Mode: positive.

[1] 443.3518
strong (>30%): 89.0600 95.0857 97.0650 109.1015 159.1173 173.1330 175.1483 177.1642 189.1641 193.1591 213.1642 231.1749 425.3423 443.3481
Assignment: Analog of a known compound (C=C(C)C1CCC2(C(=O)O)CCC3(C)C(CCC4C5(C)CCC(=O)C(C)(C)C5C(O)CC43C)C12); mass difference -27.9949, -CO. Formula C29H46O3, [M+H]+. The formula is firmer than the structure. Observed at 144 s.
Assigned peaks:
443.3481 C29H47O3+ (precursor)
425.3423 C29H45O2+
231.1749 C16H23O+
213.1642 C16H21+
193.1591 C13H21O+
189.1641 C14H21+
177.1642 C13H21+
175.1483 C13H19+
173.1330 C13H17+
159.1173 C12H15+
109.1015 C8H13+
95.0857 C7H11+

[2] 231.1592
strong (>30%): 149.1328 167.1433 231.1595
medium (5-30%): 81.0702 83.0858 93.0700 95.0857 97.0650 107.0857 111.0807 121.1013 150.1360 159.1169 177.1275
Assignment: Ion C12H23O4+, likely [M+H]+ of C12H22O4; structure open. Observed at 103 s.
Assigned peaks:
231.1595 C12H23O4+ (precursor)
177.1275 C12H17O+
167.1433 C11H19O+
159.1169 C12H15+
149.1328 C11H17+
121.1013 C9H13+
111.0807 C7H11O+
107.0857 C8H11+
97.0650 C6H9O+
95.0857 C7H11+
93.0700 C7H9+
83.0858 C6H11+
81.0702 C6H9+
Ranked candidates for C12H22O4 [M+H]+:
Dodecanedioic acid, O=C(O)CCCCCCCCCCC(=O)O, p=0.39
other, p=0.61

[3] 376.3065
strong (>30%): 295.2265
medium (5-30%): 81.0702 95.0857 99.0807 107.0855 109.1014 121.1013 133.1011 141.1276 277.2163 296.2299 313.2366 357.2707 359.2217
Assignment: Ion C20H42NO5+, likely [M+NH4]+ of C20H38O5; structure open. Likely class: Fatty Acyls. Observed at 108 s.
Assigned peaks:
313.2366 C18H33O4+
295.2265 C18H31O3+
277.2163 C18H29O2+
141.1276 C9H17O+
133.1011 C10H13+
121.1013 C9H13+
109.1014 C8H13+
107.0855 C8H11+
99.0807 C6H11O+
95.0857 C7H11+
81.0702 C6H9+

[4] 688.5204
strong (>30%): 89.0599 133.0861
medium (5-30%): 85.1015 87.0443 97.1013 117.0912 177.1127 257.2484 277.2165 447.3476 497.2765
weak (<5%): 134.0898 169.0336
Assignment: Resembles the [M+NH4]+ spectrum of Polidocanol (CCCCCCCCCCCCOCCOCCOCCOCCOCCOCCOCCOCCOCCO, m/z 600.4681); the precursor differs by +C4H8O2. Formula C34H70O12, [M+NH4]+. Treat the relationship as a lead only. Observed at 148 s.
Assigned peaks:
257.2484 C16H33O2+
177.1127 C8H17O4+
133.0861 C6H13O3+
117.0912 C6H13O2+
97.1013 C7H13+
89.0599 C4H9O2+
87.0443 C4H7O2+
85.1015 C6H13+

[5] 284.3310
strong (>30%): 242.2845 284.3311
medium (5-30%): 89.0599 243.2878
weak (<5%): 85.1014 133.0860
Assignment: Ion formula C19H42N+; adduct and structure open. Likely class: Organonitrogen compounds. Observed at 120 s.
Assigned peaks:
284.3311 C19H42N+ (precursor)
242.2845 C16H36N+
85.1014 C6H13+

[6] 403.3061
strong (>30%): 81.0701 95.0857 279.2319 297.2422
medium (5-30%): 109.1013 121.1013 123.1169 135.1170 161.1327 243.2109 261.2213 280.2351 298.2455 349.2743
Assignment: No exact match. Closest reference: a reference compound, CC(CCC(=O)OCC=CCO)C1CCC2C3C(O)C(O)C4CC(O)CCC4(C)C3CCC12C ([M+H]+ 479.3367), shifted by -76.0313 (-C6H4). Formula C22H42O6, [M+H]+. The scaffold is a hypothesis. Observed at 125 s.
Assigned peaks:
349.2743 C22H37O3+
161.1327 C12H17+
135.1170 C10H15+
123.1169 C9H15+
121.1013 C9H13+
109.1013 C8H13+
95.0857 C7H11+
81.0701 C6H9+

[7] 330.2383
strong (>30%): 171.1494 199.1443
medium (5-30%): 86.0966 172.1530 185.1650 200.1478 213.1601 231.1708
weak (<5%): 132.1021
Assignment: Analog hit: ValylIsoleucine | CCC(C)C(NC(=O)C(N)C(C)C)C(=O)O | [M+H]+ | delta +99.0684 | +C5H9NO. Formula C16H31N3O4, [M+H]+. The scaffold is a hypothesis. Observed at 66 s.
Assigned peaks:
231.1708 C11H23N2O3+
185.1650 C10H21N2O+
171.1494 C9H19N2O+
132.1021 C6H14NO2+
86.0966 C5H12N+

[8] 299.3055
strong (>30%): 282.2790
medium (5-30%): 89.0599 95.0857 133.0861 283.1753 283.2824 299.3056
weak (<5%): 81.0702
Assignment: Ion C18H39N2O+, likely [M+H]+ of C18H38N2O; structure open. Observed at 128 s.
Assigned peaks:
299.3056 C18H39N2O+ (precursor)
282.2790 C18H36NO+
95.0857 C7H11+
81.0702 C6H9+
Ranked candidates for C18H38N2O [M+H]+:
N-(2-aminoethyl)hexadecanamide, CCCCCCCCCCCCCCCC(=O)NCCN, p=0.15
CCCCCCCCCCCCCCC(=O)NCCCN (in silico), p=0.08
other, p=0.77

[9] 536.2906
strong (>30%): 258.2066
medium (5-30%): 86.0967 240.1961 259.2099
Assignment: Unassigned. Observed at 68 s.

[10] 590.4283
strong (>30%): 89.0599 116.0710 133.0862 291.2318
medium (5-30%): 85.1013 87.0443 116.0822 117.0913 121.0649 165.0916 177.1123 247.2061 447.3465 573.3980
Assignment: Ion formula C31H60NO9+; adduct and structure open. Likely class: Phenol ethers. Observed at 145 s.
Assigned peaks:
573.3980 C31H57O9+
447.3465 C28H47O4+
291.2318 C19H31O2+
247.2061 C17H27O+
165.0916 C10H13O2+
121.0649 C8H9O+
117.0913 C6H13O2+
87.0443 C4H7O2+
85.1013 C6H13+

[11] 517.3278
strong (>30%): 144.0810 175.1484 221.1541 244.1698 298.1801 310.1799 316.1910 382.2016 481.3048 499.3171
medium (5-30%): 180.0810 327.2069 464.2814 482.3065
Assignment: Formula C29H44N2O6 ([M+H]+), rings plus double bonds: 9. No structure assigned. Observed at 95 s.
Assigned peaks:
499.3171 C29H43N2O5+
481.3048 C29H41N2O4+
464.2814 C29H38NO4+
327.2069 C20H27N2O2+
316.1910 C19H26NO3+
310.1799 C20H24NO2+
298.1801 C19H24NO2+
244.1698 C16H22NO+
221.1541 C14H21O2+
180.0810 C13H10N+
175.1484 C13H19+
144.0810 C10H10N+

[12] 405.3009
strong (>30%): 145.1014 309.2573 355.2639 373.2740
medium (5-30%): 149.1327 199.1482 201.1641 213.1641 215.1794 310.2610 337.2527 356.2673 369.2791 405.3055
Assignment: methyl (3alpha)-3-hydroxy-12-oxocholan-24-oate, C25H40O4, [M+H]+, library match (level 2). SMILES CC12C(=O)CC3C(CCC4CC(O)CCC43C)C1CCC2C(C)CCC(=O)OC. Observed at 137 s.
Assigned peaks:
373.2740 C24H37O3+
369.2791 C25H37O2+
355.2639 C24H35O2+
337.2527 C24H33O+
309.2573 C23H33+
215.1794 C16H23+
213.1641 C16H21+
201.1641 C15H21+
199.1482 C15H19+
149.1327 C11H17+
145.1014 C11H13+

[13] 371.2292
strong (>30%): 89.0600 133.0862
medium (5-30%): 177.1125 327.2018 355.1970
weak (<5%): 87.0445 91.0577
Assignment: Best structure, with high confidence: Octaethylene glycol, OCCOCCOCCOCCOCCOCCOCCOCCO (C16H34O9, [M+H]+). Likely class: Organooxygen compounds. Observed at 27 s.
Assigned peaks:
355.1970 C15H31O9+
327.2018 C14H31O8+
177.1125 C8H17O4+ from *CCOCCOCCOCCO
133.0862 C6H13O3+ from *CCOCCOCCO
89.0600 C4H9O2+ from *CCOCCO
87.0445 C4H7O2+
Ranked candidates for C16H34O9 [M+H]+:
Octaethylene glycol, OCCOCCOCCOCCOCCOCCOCCOCCO, p=0.91
other, p=0.09

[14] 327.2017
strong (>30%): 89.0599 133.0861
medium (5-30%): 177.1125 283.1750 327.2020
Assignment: Ion formula C14H31O8+; adduct and structure open. Likely class: Organooxygen compounds. Observed at 10 s.
Assigned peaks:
327.2020 C14H31O8+ (precursor)
283.1750 C12H27O7+
177.1125 C8H17O4+
133.0861 C6H13O3+
89.0599 C4H9O2+

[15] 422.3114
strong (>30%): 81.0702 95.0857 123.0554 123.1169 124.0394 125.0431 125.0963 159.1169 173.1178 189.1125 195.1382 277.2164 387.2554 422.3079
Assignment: Ion formula C21H44NO7+; adduct and structure open. Observed at 97 s.
Assigned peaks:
422.3079 C21H44NO7+ (precursor)
277.2164 C18H29O2+
195.1382 C12H19O2+
189.1125 C9H17O4+
173.1178 C9H17O3+
159.1169 C12H15+
125.0963 C8H13O+
123.1169 C9H15+
95.0857 C7H11+
81.0702 C6H9+

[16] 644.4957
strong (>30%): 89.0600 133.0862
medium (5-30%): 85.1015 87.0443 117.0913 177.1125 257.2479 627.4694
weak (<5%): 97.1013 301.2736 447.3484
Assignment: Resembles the [M+NH4]+ spectrum of Polidocanol (CCCCCCCCCCCCOCCOCCOCCOCCOCCOCCOCCOCCOCCO, m/z 600.4681); the precursor differs by +C2H4O. Likely C32H66O11, observed as [M+NH4]+. Treat the relationship as a lead only. Observed at 148 s.
Assigned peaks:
627.4694 C32H67O11+
301.2736 C18H37O3+
257.2479 C16H33O2+
177.1125 C8H17O4+
133.0862 C6H13O3+
117.0913 C6H13O2+
97.1013 C7H13+
89.0600 C4H9O2+
87.0443 C4H7O2+
85.1015 C6H13+

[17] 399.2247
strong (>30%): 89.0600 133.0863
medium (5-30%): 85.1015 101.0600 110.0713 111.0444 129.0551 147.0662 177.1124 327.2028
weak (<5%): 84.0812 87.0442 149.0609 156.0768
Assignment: Ion C17H35O10+, likely [M+H]+ of C17H34O10; structure open. Observed at 30 s.
Assigned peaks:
327.2028 C14H31O8+
177.1124 C8H17O4+
149.0609 C9H9O2+
147.0662 C6H11O4+
133.0863 C6H13O3+
129.0551 C6H9O3+
111.0444 C6H7O2+
101.0600 C5H9O2+
89.0600 C4H9O2+
87.0442 C4H7O2+
85.1015 C6H13+
Ranked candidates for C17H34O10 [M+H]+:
O=COCCOCCOCCOCCOCCOCCOCCOCCO (in silico), p=0.18
O=C(O)CCOCCOCCOCCOCCOCCOCCOCCO, p=0.09
other, p=0.73

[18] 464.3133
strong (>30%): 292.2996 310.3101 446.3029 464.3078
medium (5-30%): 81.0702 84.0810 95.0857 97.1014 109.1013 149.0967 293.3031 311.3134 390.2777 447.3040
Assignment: Tentative: LPE O-18:2 (C23H46NO6P, [M+H]+). Observed at 137 s.
Assigned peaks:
446.3029 C23H45NO5P+
390.2777 C20H41NO4P+
310.3101 C20H40NO+
292.2996 C20H38N+
109.1013 C8H13+
97.1014 C7H13+
95.0857 C7H11+
84.0810 C5H10N+
81.0702 C6H9+

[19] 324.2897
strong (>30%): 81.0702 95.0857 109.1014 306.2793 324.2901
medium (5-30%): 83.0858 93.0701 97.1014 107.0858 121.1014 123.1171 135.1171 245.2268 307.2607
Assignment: Ion formula C20H38NO2+; adduct and structure open. Observed at 146 s.
Assigned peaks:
324.2901 C20H38NO2+ (precursor)
306.2793 C20H36NO+
245.2268 C18H29+
135.1171 C10H15+
123.1171 C9H15+
121.1014 C9H13+
109.1014 C8H13+
107.0858 C8H11+
97.1014 C7H13+
95.0857 C7H11+
93.0701 C7H9+
83.0858 C6H11+
81.0702 C6H9+

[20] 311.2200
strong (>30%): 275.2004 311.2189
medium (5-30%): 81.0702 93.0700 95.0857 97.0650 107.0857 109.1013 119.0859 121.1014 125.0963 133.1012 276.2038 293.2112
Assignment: Not annotated. Observed at 101 s.

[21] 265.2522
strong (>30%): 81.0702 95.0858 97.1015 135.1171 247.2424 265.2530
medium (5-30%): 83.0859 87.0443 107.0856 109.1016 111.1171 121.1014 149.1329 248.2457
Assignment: Ion formula C18H33O+; adduct and structure open. Likely class: Fatty Acyls. Observed at 146 s.
Assigned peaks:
265.2530 C18H33O+ (precursor)
247.2424 C18H31+
149.1329 C11H17+
135.1171 C10H15+
121.1014 C9H13+
111.1171 C8H15+
109.1016 C8H13+
107.0856 C8H11+
97.1015 C7H13+
95.0858 C7H11+
83.0859 C6H11+
81.0702 C6H9+

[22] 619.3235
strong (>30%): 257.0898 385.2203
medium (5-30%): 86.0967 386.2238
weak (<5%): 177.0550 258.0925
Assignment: Unknown. Observed at 75 s.

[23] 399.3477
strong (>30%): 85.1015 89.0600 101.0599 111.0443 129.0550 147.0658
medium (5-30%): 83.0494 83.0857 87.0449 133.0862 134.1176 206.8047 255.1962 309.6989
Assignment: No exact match. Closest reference: Di(2-ethylhexyl) adipate, CCCCC(CC)COC(=O)CCCCC(=O)OCC(CC)CCCC ([M+H]+ 371.3156), shifted by +28.0313 (+C2H4). Likely C24H46O4, observed as [M+H]+. Treat the relationship as a lead only. Observed at 6 s.
Assigned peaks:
147.0658 C6H11O4+
129.0550 C6H9O3+
111.0443 C6H7O2+
101.0599 C5H9O2+
85.1015 C6H13+
83.0857 C6H11+
83.0494 C5H7O+

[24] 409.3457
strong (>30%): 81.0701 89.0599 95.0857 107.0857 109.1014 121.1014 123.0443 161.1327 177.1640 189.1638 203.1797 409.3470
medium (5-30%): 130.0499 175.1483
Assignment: Ion formula C29H45O+; adduct and structure open. This ion alone may not settle the call. Observed at 138 s.
Assigned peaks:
409.3470 C29H45O+ (precursor)
203.1797 C15H23+
189.1638 C14H21+
177.1640 C13H21+
175.1483 C13H19+
161.1327 C12H17+
121.1014 C9H13+
109.1014 C8H13+
107.0857 C8H11+
95.0857 C7H11+
81.0701 C6H9+

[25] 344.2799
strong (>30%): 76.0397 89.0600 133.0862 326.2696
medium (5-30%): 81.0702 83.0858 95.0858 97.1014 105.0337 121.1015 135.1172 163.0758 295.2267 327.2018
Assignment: Level 4: C19H38NO4+. Observed at 143 s.
Assigned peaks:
326.2696 C19H36NO3+
295.2267 C18H31O3+
163.0758 C10H11O2+
135.1172 C10H15+
121.1015 C9H13+
105.0337 C7H5O+
97.1014 C7H13+
95.0858 C7H11+
83.0858 C6H11+
81.0702 C6H9+
76.0397 C2H6NO2+

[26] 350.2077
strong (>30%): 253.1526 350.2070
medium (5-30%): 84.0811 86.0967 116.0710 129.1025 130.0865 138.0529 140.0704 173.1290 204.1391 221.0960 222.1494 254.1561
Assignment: Ion C16H29N3NaO4+, likely [M+Na]+ of C16H29N3O4; structure open. Likely class: Carboxylic acids and derivatives. Observed at 59 s.
Assigned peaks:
350.2070 C16H29N3NaO4+ (precursor)
253.1526 C11H22N2NaO3+
222.1494 C13H20NO2+
204.1391 C13H18NO+
173.1290 C8H17N2O2+
140.0704 C7H10NO2+
138.0529 C5H9NNaO2+
130.0865 C6H12NO2+
129.1025 C6H13N2O+
116.0710 C5H10NO2+
86.0967 C5H12N+
84.0811 C5H10N+

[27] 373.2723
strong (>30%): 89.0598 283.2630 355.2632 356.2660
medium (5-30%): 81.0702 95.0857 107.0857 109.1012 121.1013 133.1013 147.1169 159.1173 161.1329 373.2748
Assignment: Ion formula C24H37O3+; adduct and structure open. Observed at 110 s.
Assigned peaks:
373.2748 C24H37O3+ (precursor)
355.2632 C24H35O2+
161.1329 C12H17+
159.1173 C12H15+
147.1169 C11H15+
133.1013 C10H13+
121.1013 C9H13+
109.1012 C8H13+
107.0857 C8H11+
95.0857 C7H11+
81.0702 C6H9+

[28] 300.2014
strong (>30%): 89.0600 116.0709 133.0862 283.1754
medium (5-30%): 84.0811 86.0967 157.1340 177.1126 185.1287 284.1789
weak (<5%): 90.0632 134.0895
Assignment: Ion formula C12H30NO7+; adduct and structure open. Likely class: Organooxygen compounds. Observed at 56 s.
Assigned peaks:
283.1754 C12H27O7+
133.0862 C6H13O3+
89.0600 C4H9O2+

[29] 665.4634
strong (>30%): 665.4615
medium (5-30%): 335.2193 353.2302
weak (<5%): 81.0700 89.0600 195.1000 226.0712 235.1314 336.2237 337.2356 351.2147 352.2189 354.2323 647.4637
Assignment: Ion C36H66NaO9+, likely [M+Na]+ of C36H66O9; structure open. Likely class: Fatty Acyls. Observed at 124 s.
Assigned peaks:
665.4615 C36H66NaO9+ (precursor)
353.2302 C18H34NaO5+
335.2193 C18H32NaO4+
235.1314 C12H20NaO3+
195.1000 C9H16NaO3+
81.0700 C6H9+

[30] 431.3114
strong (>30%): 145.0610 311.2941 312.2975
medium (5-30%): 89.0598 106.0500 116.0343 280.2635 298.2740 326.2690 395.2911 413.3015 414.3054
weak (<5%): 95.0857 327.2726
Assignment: Ion C22H43N2O6+, likely [M+H]+ of C22H42N2O6; structure open. Observed at 133 s.
Assigned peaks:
413.3015 C22H41N2O5+
395.2911 C22H39N2O4+
326.2690 C19H36NO3+
311.2941 C20H39O2+
298.2740 C18H36NO2+
280.2635 C18H34NO+
145.0610 C5H9N2O3+
116.0343 C4H6NO3+
106.0500 C3H8NO3+
95.0857 C7H11+
Ranked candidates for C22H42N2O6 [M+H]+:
N-3-hydroxy-13-methyl-hexadecanoyl glycyl-serine, CC(C)CCCCCCCCCCCC(O)CC(=O)NCC(=O)NC(CO)C(=O)O, p=0.12
CCCCCCCCCCCCCCC(O)CC(=O)NCC(=O)NC(CO)C(=O)O (in silico), p=0.05
other, p=0.83

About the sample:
Instrument: Q Exactive
Run type: blank
Method: C18 UHPLC, Q Exactive, positive mode
Title: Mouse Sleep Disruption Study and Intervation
